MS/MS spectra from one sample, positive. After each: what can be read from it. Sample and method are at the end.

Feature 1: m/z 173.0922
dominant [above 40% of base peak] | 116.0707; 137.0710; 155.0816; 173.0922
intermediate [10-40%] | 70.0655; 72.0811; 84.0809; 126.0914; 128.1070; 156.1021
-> C7H13N2O3+; most likely C7H12N2O3 as [M+H]+. No structure assigned. It comes off at 0.3 min.
Assigned peaks: 70.0655 C4H8N+; 72.0811 C4H10N+; 84.0809 C5H10N+ (C2H3NO3 lost); 116.0707 C5H10NO2+ (C2H3NO lost); 137.0710 C7H9N2O+ (2 H2O lost); 155.0816 C7H11N2O2+ (H2O lost); 173.0922 C7H13N2O3+ precursor
Ranked candidates for C7H12N2O3 [M+H]+: Glycyl-L-proline, NCC(=O)N1CCCC1C(=O)O (0.48); not listed (0.52)

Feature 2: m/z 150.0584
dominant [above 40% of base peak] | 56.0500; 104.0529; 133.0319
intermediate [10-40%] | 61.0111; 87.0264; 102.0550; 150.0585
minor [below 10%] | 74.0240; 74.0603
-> [M+H]+, C5H11NO2S, CSCCC(N)C(=O)O, Methionine [level 2]. It comes off at 0.3 min.
Assigned peaks: 56.0500 C3H6N+ (C2H6O2S lost); 61.0111 C2H5S+ (C3H7NO2 lost); 74.0240 C2H4NO2+ (C3H8S lost); 74.0603 C3H8NO+ (C2H4OS lost); 87.0264 C4H7S+ (CH5NO2 lost); 102.0550 C4H8NO2+ (CH4S lost); 104.0529 C4H10NS+ (CH2O2 lost); 133.0319 C5H9O2S+ (NH3 lost); 150.0585 C5H12NO2S+ precursor

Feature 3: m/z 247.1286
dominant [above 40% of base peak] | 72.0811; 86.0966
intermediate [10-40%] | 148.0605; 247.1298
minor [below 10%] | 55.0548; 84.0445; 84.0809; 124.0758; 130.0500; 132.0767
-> C10H18N2O5, [M+H]+: Val-Glu or an isomer (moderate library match). CC(C)C(N)C(=O)NC(CCC(=O)O)C(=O)O. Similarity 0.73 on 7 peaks. It comes off at 0.3 min.
Assigned peaks: 55.0548 C4H7+; 72.0811 C4H10N+; 84.0445 C4H6NO+; 130.0500 C5H8NO3+; 148.0605 C5H10NO4+ (C5H9NO lost); 247.1298 C10H19N2O5+ precursor

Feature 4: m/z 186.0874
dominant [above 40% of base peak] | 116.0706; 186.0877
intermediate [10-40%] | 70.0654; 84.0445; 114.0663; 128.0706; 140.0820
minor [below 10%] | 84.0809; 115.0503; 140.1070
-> Tentative composition C7H12N3O3+. It comes off at 0.3 min.
Assigned peaks: 70.0654 C4H8N+; 84.0445 C4H6NO+; 84.0809 C5H10N+; 114.0663 C4H8N3O+ (C3H4O2 lost); 115.0503 C4H7N2O2+ (C3H5NO lost); 116.0706 C5H10NO2+ (C2H2N2O lost); 128.0706 C6H10NO2+ (CH2N2O lost); 140.0820 C6H10N3O+ (CH2O2 lost); 186.0877 C7H12N3O3+ precursor

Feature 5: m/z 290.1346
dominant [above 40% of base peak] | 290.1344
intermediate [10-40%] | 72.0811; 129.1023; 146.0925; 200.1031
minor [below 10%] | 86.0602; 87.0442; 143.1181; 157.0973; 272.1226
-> Composition C11H20N3O6+; not identified further. It comes off at 0.3 min.
Assigned peaks: 72.0811 C4H10N+; 86.0602 C4H8NO+; 87.0442 C4H7O2+; 129.1023 C6H13N2O+; 143.1181 C7H15N2O+; 146.0925 C5H12N3O2+; 157.0973 C7H13N2O2+; 200.1031 C8H14N3O3+ (C3H6O3 lost); 290.1344 C11H20N3O6+ precursor

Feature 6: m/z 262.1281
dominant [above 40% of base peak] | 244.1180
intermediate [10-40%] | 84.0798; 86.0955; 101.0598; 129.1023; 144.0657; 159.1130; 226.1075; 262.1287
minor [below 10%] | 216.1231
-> Composition C11H20NO6+; not identified further. It comes off at 0.3 min.
Assigned peaks: 84.0798 C5H10N+; 101.0598 C5H9O2+; 144.0657 C6H10NO3+; 216.1231 C10H18NO4+ (CH2O2 lost); 226.1075 C11H16NO4+ (2 H2O lost); 244.1180 C11H18NO5+ (H2O lost); 262.1287 C11H20NO6+ precursor

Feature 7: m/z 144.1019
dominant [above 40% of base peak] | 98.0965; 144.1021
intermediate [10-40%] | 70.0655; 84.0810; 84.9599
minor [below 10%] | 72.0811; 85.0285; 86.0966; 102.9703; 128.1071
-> Composition C7H14NO2+; not identified further. It comes off at 0.4 min.
Assigned peaks: 70.0655 C4H8N+ (C3H6O2 lost); 72.0811 C4H10N+ (C3H4O2 lost); 84.0810 C5H10N+ (C2H4O2 lost); 85.0285 C4H5O2+ (C3H9N lost); 86.0966 C5H12N+ (C2H2O2 lost); 98.0965 C6H12N+ (CH2O2 lost); 144.1021 C7H14NO2+ precursor

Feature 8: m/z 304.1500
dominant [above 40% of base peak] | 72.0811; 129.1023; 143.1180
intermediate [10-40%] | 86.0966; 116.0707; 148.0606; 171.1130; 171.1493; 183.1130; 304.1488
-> C12H22N3O6+; most likely C12H21N3O6 as [M+H]+. No structure assigned. It comes off at 0.4 min.
Assigned peaks: 72.0811 C4H10N+; 86.0966 C5H12N+; 116.0707 C5H10NO2+; 129.1023 C6H13N2O+; 143.1180 C7H15N2O+; 148.0606 C5H10NO4+; 171.1130 C8H15N2O2+; 171.1493 C9H19N2O+; 183.1130 C9H15N2O2+; 304.1488 C12H22N3O6+ precursor
Ranked candidates for C12H21N3O6 [M+H]+: Val-Gly-Glu, CC(C)C(N)C(=O)NCC(=O)NC(CCC(=O)O)C(=O)O (0.43); Gly-Val-Glu, CC(C)C(NC(=O)CN)C(=O)NC(CCC(=O)O)C(=O)O (0.03); not listed (0.54)

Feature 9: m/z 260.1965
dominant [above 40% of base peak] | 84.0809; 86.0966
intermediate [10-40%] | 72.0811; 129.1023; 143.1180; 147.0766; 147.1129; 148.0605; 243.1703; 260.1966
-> C12H26N3O3+; most likely C12H25N3O3 as [M+H]+. No structure assigned. It comes off at 0.4 min.
Assigned peaks: 72.0811 C4H10N+; 84.0809 C5H10N+; 86.0966 C5H12N+; 129.1023 C6H13N2O+; 143.1180 C7H15N2O+; 147.0766 C5H11N2O3+; 147.1129 C6H15N2O2+; 243.1703 C12H23N2O3+ (NH3 lost); 260.1966 C12H26N3O3+ precursor
Ranked candidates for C12H25N3O3 [M+H]+: isoleucyl-lysine, CCC(C)C(N)C(=O)NC(CCCCN)C(=O)O (0.17); leucyllysine, CC(C)CC(N)C(=O)NC(CCCCN)C(=O)O (0.10); H-Lys-Leu-OH, CC(C)CC(NC(=O)C(N)CCCCN)C(=O)O (0.04); Lysyl-Isoleucine, CCC(C)C(NC(=O)C(N)CCCCN)C(=O)O (0.04); not listed (0.65)

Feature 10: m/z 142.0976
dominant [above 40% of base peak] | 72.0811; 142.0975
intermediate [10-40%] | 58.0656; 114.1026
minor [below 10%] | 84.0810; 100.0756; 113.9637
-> Composition C6H12N3O+; not identified further. It comes off at 0.4 min.
Assigned peaks: 58.0656 C3H8N+ (C3H4N2O lost); 72.0811 C4H10N+ (C2H2N2O lost); 84.0810 C5H10N+ (CH2N2O lost); 100.0756 C5H10NO+ (CH2N2 lost); 114.1026 C5H12N3+ (CO lost); 142.0975 C6H12N3O+ precursor
Ranked candidates for C6H11N3O [M+H]+: 2-imino-1,5,5-trimethylimidazolidin-4-one, CN1C(=N)NC(=O)C1(C)C (0.31); not listed (0.69)

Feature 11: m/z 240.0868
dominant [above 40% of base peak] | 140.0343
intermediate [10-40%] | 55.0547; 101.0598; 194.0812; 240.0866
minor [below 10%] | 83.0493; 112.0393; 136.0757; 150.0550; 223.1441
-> C11H14NO5+; most likely C11H13NO5 as [M+H]+. No structure assigned. It comes off at 0.4 min.
Assigned peaks: 55.0547 C4H7+; 83.0493 C5H7O+; 101.0598 C5H9O2+; 112.0393 C5H6NO2+; 136.0757 C8H10NO+; 140.0343 C6H6NO3+; 150.0550 C8H8NO2+ (C3H6O3 lost); 194.0812 C10H12NO3+ (CH2O2 lost); 240.0866 C11H14NO5+ precursor

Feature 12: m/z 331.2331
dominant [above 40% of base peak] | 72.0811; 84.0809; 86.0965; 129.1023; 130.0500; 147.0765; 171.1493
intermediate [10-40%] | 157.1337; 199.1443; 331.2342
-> C15H31N4O4+; most likely C15H30N4O4 as [M+H]+. No structure assigned. It comes off at 0.4 min.
Assigned peaks: 72.0811 C4H10N+; 84.0809 C5H10N+; 86.0965 C5H12N+; 129.1023 C6H13N2O+; 130.0500 C5H8NO3+; 147.0765 C5H11N2O3+; 157.1337 C8H17N2O+; 171.1493 C9H19N2O+; 199.1443 C10H19N2O2+; 331.2342 C15H31N4O4+ precursor

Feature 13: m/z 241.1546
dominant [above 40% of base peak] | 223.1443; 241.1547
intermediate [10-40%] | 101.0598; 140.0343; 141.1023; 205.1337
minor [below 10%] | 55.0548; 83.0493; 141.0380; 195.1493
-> Composition C12H21N2O3+; not identified further. It comes off at 0.4 min.
Assigned peaks: 55.0548 C4H7+; 83.0493 C5H7O+; 101.0598 C5H9O2+; 140.0343 C6H6NO3+; 141.1023 C7H13N2O+; 195.1493 C11H19N2O+ (CH2O2 lost); 205.1337 C12H17N2O+ (2 H2O lost); 223.1443 C12H19N2O2+ (H2O lost); 241.1547 C12H21N2O3+ precursor
Ranked candidates for C12H20N2O3 [M+H]+: O=C(O)CCCCN1CCCC2C(=O)NCC21 (0.17); not listed (0.83)

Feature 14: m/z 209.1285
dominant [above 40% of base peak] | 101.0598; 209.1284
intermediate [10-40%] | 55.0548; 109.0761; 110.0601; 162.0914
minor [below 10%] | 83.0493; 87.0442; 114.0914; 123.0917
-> Tentative composition C11H17N2O2+. It comes off at 0.4 min.
Assigned peaks: 55.0548 C4H7+; 83.0493 C5H7O+; 87.0442 C4H7O2+; 101.0598 C5H9O2+; 109.0761 C6H9N2+; 110.0601 C6H8NO+ (C5H9NO lost); 114.0914 C6H12NO+ (C5H5NO lost); 123.0917 C7H11N2+ (C4H6O2 lost); 162.0914 C10H12NO+ (CH5NO lost); 209.1284 C11H17N2O2+ precursor

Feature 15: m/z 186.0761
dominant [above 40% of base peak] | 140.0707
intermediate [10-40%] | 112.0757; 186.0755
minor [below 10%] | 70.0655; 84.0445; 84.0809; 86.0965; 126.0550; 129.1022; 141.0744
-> Composition C8H12NO4+; not identified further. It comes off at 0.4 min.
Assigned peaks: 70.0655 C4H8N+; 84.0445 C4H6NO+; 84.0809 C5H10N+; 86.0965 C5H12N+ (C3O4 lost); 112.0757 C6H10NO+ (C2H2O3 lost); 126.0550 C6H8NO2+ (C2H4O2 lost); 140.0707 C7H10NO2+ (CH2O2 lost); 186.0755 C8H12NO4+ precursor

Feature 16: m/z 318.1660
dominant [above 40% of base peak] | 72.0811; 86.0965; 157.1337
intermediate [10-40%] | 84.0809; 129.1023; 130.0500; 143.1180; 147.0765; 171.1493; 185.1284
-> C13H24N3O6+; most likely C13H23N3O6 as [M+H]+. No structure assigned. It comes off at 0.4 min.
Assigned peaks: 72.0811 C4H10N+; 84.0809 C5H10N+; 86.0965 C5H12N+; 129.1023 C6H13N2O+; 130.0500 C5H8NO3+; 143.1180 C7H15N2O+; 147.0765 C5H11N2O3+; 157.1337 C8H17N2O+; 171.1493 C9H19N2O+; 185.1284 C9H17N2O2+

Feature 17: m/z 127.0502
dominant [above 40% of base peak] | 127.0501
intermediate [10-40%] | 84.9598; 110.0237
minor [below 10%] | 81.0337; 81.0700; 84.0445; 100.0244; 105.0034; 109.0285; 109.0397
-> C5H7N2O2+; most likely C5H6N2O2 as [M+H]+. No structure assigned. It comes off at 0.4 min.
Assigned peaks: 84.0445 C4H6NO+ (HNCO lost); 109.0397 C5H5N2O+ (H2O lost); 110.0237 C5H4NO2+ (NH3 lost); 127.0501 C5H7N2O2+ precursor
Ranked candidates for C5H6N2O2 [M+H]+: Thymine, Cc1cnc(O)nc1O (0.38); 6-methyl-1H-pyrimidine-2,4-dione, Cc1cc(=O)[nH]c(=O)[nH]1 (0.05); not listed (0.57)

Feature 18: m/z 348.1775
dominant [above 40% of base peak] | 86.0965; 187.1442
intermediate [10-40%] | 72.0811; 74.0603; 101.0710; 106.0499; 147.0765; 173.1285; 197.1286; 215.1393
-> C14H26N3O7+; most likely C14H25N3O7 as [M+H]+. No structure assigned. Likely class: Polypeptides. It comes off at 0.4 min.
Assigned peaks: 72.0811 C4H10N+; 74.0603 C3H8NO+; 86.0965 C5H12N+; 101.0710 C4H9N2O+; 106.0499 C3H8NO3+; 147.0765 C5H11N2O3+; 173.1285 C8H17N2O2+; 187.1442 C9H19N2O2+; 197.1286 C10H17N2O2+; 215.1393 C10H19N2O3+
Ranked candidates for C14H25N3O7 [M+H]+: Ile-Thr-Asp, CCC(C)C(N)C(=O)NC(C(=O)NC(CC(=O)O)C(=O)O)C(C)O (0.10); Leu-Thr-Asp, CC(C)CC(N)C(=O)NC(C(=O)NC(CC(=O)O)C(=O)O)C(C)O (0.07); not listed (0.83)

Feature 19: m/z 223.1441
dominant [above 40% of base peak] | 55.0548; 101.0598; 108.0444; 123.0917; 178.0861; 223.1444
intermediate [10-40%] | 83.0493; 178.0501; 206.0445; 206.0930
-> Composition C12H19N2O2+; not identified further. It comes off at 0.5 min.
Assigned peaks: 55.0548 C4H7+; 83.0493 C5H7O+; 101.0598 C5H9O2+; 108.0444 C6H6NO+; 123.0917 C7H11N2+; 178.0861 C10H12NO2+ (C2H7N lost); 223.1444 C12H19N2O2+ precursor

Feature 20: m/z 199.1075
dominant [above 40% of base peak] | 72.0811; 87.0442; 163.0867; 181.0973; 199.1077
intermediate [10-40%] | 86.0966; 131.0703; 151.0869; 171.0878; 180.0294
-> C9H15N2O3+; most likely C9H14N2O3 as [M+H]+. No structure assigned. It comes off at 0.5 min.
Assigned peaks: 72.0811 C4H10N+; 86.0966 C5H12N+; 87.0442 C4H7O2+; 131.0703 C6H11O3+ (C3H4N2 lost); 151.0869 C8H11N2O+ (CH4O2 lost); 163.0867 C9H11N2O+ (2 H2O lost); 181.0973 C9H13N2O2+ (H2O lost); 199.1077 C9H15N2O3+ precursor
Ranked candidates for C9H14N2O3 [M+H]+: 2-Methyl-3-(2',3',4'-trihydroxybutyl)pyrazine, Cc1nccnc1CC(O)C(O)CO (0.08); 4-(6-methylpyrazin-2-yl)butane-1,2,3-triol, Cc1cncc(CC(O)C(O)CO)n1 (0.04); not listed (0.88)

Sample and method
Organism: Homo sapiens
Mass spectrometer: Q Exactive
Preparation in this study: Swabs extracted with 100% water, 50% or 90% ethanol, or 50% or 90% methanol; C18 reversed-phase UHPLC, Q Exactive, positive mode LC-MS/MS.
This injection: dose: 20 mg feces; material: feces; method: C18 RP-UHPLC Q Exactive positive
Data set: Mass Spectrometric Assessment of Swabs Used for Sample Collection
Keywords: Swab, metabolomics, GNPS, feces
MassIVE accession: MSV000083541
